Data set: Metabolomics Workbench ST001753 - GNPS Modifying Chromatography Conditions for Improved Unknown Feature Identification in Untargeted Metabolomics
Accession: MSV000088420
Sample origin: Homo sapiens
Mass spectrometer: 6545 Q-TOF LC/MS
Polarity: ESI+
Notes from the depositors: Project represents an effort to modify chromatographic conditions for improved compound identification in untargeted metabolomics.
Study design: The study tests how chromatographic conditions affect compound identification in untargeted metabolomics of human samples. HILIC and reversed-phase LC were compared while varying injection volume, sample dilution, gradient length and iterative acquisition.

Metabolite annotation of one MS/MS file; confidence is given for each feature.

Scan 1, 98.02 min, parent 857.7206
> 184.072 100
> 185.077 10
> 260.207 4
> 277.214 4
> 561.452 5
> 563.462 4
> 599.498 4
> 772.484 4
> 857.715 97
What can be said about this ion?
Not annotated.

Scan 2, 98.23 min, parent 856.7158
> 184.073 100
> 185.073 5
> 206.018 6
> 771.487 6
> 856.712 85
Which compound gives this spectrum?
Lipid: PC O-42:2 (C50H98NO7P, [M+H]+). Only the total of carbons and double bonds is known.
Peak formulas, by exact mass: 184.073 C5H15NO4P+; 856.712 precursor

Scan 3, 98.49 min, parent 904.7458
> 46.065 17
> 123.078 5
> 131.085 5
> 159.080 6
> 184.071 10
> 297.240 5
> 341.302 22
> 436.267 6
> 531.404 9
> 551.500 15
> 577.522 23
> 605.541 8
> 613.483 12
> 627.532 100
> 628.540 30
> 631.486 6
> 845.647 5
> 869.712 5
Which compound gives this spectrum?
Unassigned.

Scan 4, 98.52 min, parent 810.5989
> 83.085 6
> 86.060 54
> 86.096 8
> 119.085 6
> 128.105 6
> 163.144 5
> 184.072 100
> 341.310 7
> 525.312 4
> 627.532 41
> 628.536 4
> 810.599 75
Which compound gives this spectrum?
[M+H]+ of PC 38:4, C46H84NO8P (rule-based lipid annotation). Sum composition; the individual chains are not resolved.
Peak formulas, by exact mass: 83.085 C6H11+; 86.060 C4H8NO+; 86.096 C5H12N+; 119.085 C9H11+; 184.072 C5H15NO4P+; 627.532 C41H71O4+; 810.599 precursor

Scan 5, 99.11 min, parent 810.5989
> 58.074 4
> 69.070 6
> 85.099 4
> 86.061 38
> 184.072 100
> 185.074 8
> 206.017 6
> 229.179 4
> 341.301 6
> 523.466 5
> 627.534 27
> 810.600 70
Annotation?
[M+H]+ of PC 38:4, C46H84NO8P (rule-based lipid annotation). Only the total of carbons and double bonds is known.
Peak formulas, by exact mass: 69.070 C5H9+; 86.061 C4H8NO+; 184.072 C5H15NO4P+; 229.179 C13H25O3+; 627.534 C41H71O4+; 810.600 precursor

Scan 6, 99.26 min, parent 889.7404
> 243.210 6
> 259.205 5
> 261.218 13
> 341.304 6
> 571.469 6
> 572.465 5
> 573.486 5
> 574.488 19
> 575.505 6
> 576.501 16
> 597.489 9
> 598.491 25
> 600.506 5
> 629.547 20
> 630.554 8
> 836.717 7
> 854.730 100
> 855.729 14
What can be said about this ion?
Unknown.

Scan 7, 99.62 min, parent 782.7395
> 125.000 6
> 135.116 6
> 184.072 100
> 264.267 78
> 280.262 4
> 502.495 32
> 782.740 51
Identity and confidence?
No annotation.

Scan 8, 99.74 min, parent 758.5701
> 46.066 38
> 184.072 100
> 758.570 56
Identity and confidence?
Fragments are those of a phosphatidylcholine. Mass fits PC 34:2, C42H80NO8P, as [M+H]+.
Peak formulas, by exact mass: 46.066 C2H8N+; 184.072 C5H15NO4P+; 758.570 precursor

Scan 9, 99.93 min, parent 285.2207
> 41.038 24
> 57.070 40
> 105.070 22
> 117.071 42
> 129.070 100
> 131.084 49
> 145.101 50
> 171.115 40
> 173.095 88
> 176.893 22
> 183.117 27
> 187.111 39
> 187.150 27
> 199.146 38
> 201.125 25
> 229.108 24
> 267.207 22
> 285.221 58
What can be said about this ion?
Ion formula C20H29O+; adduct and structure open. Estimated probability 1.00.
Peak formulas, by exact mass: 41.038 C3H5+; 57.070 C4H9+; 105.070 C8H9+; 129.070 C10H9+; 131.084 C10H11+; 145.101 C11H13+; 171.115 C13H15+; 173.095 C12H13O+; 183.117 C14H15+; 187.111 C13H15O+ loss of C7H14; 285.221 precursor

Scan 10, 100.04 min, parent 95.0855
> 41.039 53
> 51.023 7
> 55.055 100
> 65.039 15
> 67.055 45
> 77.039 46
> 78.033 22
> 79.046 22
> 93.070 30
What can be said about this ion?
Ion formula C7H11+; adduct and structure open. Estimated probability 1.00.
Peak formulas, by exact mass: 41.039 C3H5+ loss of C4H6; 51.023 C4H3+ loss of C3H8; 55.055 C4H7+ loss of C3H4; 65.039 C5H5+ loss of C2H6; 67.055 C5H7+ loss of C2H4

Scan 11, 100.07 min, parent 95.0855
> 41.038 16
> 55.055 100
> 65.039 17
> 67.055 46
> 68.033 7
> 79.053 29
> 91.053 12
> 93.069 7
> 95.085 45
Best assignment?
Ion formula C7H11+; adduct and structure open. Estimated probability 1.00.
Peak formulas, by exact mass: 41.038 C3H5+ loss of C4H6; 55.055 C4H7+ loss of C3H4; 65.039 C5H5+ loss of C2H6; 67.055 C5H7+ loss of C2H4; 79.053 C6H7+ loss of CH4; 95.085 precursor

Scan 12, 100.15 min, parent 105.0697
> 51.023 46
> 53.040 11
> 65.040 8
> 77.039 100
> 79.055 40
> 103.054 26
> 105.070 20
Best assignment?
Ion formula C8H9+; adduct and structure open. Estimated probability 1.00.
Peak formulas, by exact mass: 51.023 C4H3+ loss of C4H6; 65.040 C5H5+ loss of C3H4; 77.039 C6H5+ loss of C2H4; 79.055 C6H7+ loss of C2H2; 105.070 precursor

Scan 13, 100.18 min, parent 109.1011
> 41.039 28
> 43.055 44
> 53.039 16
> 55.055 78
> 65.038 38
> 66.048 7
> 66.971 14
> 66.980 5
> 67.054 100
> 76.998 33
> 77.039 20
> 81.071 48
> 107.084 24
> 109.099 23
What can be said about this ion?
Ion formula C8H13+; adduct and structure open. Estimated probability 0.99.
Peak formulas, by exact mass: 41.039 C3H5+ loss of C5H8; 43.055 C3H7+ loss of C5H6; 53.039 C4H5+ loss of C4H8; 55.055 C4H7+ loss of C4H6; 65.038 C5H5+ loss of C3H8; 67.054 C5H7+ loss of C3H6

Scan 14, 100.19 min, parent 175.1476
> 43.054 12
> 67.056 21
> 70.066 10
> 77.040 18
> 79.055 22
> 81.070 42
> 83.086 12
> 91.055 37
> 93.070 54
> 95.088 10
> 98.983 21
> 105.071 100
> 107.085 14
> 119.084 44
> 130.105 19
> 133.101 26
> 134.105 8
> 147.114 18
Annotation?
Ion formula C13H19+; adduct and structure open. Estimated probability 1.00.
Peak formulas, by exact mass: 43.054 C3H7+; 77.040 C6H5+ loss of C7H14; 79.055 C6H7+ loss of C7H12; 81.070 C6H9+ loss of C7H10; 83.086 C6H11+ loss of C7H8; 91.055 C7H7+ loss of C6H12; 93.070 C7H9+ loss of C6H10; 105.071 C8H9+ loss of C5H10; 107.085 C8H11+ loss of C5H8; 133.101 C10H13+ loss of C3H6

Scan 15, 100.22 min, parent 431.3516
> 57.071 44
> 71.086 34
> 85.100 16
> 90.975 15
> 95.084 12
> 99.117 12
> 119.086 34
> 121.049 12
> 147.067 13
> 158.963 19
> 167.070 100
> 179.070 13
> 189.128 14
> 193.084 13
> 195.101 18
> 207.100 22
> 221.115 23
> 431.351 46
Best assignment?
Ion formula probably C28H47O3+. Estimated probability 0.88.
Peak formulas, by exact mass: 57.071 C4H9+; 71.086 C5H11+; 85.100 C6H13+; 95.084 C7H11+; 99.117 C7H15+; 119.086 C9H11+; 167.070 C9H11O3+; 179.070 C10H11O3+; 189.128 C13H17O+; 195.101 C11H15O3+; 207.100 C12H15O3+; 221.115 C13H17O3+; 431.351 precursor

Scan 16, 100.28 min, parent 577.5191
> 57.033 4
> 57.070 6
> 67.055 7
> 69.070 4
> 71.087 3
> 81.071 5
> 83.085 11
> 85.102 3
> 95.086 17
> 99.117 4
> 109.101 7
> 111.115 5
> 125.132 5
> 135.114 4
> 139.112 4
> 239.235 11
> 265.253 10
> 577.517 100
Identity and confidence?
Ion formula C37H69O4+; adduct and structure open. Likely class: Glycerolipids. Estimated probability 1.00.
Peak formulas, by exact mass: 57.033 C3H5O+; 57.070 C4H9+; 67.055 C5H7+; 69.070 C5H9+; 83.085 C6H11+; 85.102 C6H13+; 95.086 C7H11+; 99.117 C7H15+; 109.101 C8H13+; 125.132 C9H17+; 139.112 C9H15O+; 239.235 C16H31O+; 265.253 C18H33O+; 577.517 precursor

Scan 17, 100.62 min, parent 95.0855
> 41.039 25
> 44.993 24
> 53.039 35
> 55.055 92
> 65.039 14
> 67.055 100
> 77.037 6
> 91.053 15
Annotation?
Ion formula C7H11+; adduct and structure open. Estimated probability 1.00.
Peak formulas, by exact mass: 41.039 C3H5+ loss of C4H6; 53.039 C4H5+ loss of C3H6; 55.055 C4H7+ loss of C3H4; 65.039 C5H5+ loss of C2H6; 67.055 C5H7+ loss of C2H4

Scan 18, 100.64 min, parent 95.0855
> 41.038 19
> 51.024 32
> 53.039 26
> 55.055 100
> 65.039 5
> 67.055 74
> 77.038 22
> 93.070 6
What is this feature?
Ion formula C7H11+; adduct and structure open. Estimated probability 1.00.
Possible structures for C7H12O [M+H-H2O]+ (probability): 2E,4Z-Heptadien-1-ol, CCC=CC=CCO 0.13; something else 0.87
Peak formulas, by exact mass: 41.038 C3H5+ loss of C4H6; 53.039 C4H5+ loss of C3H6; 55.055 C4H7+ loss of C3H4; 65.039 C5H5+ loss of C2H6; 67.055 C5H7+ loss of C2H4

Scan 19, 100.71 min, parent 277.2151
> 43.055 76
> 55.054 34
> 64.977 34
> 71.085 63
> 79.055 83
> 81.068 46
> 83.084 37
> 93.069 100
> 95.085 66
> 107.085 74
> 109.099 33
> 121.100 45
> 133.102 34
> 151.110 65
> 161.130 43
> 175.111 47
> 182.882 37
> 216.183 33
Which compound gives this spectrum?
Ion formula C18H29O2+; adduct and structure open. Estimated probability 0.99.
Peak formulas, by exact mass: 43.055 C3H7+; 55.054 C4H7+; 71.085 C5H11+; 79.055 C6H7+; 93.069 C7H9+; 95.085 C7H11+; 107.085 C8H11+; 121.100 C9H13+; 133.102 C10H13+; 151.110 C10H15O+; 175.111 C12H15O+

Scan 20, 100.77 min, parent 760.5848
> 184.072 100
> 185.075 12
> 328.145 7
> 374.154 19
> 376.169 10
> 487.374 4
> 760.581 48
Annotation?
Fragments are those of a phosphatidylcholine. Mass fits PC 34:1, C42H82NO8P, as [M+H]+. Sum composition; the individual chains are not resolved.
Peak formulas, by exact mass: 184.072 C5H15NO4P+; 760.581 precursor
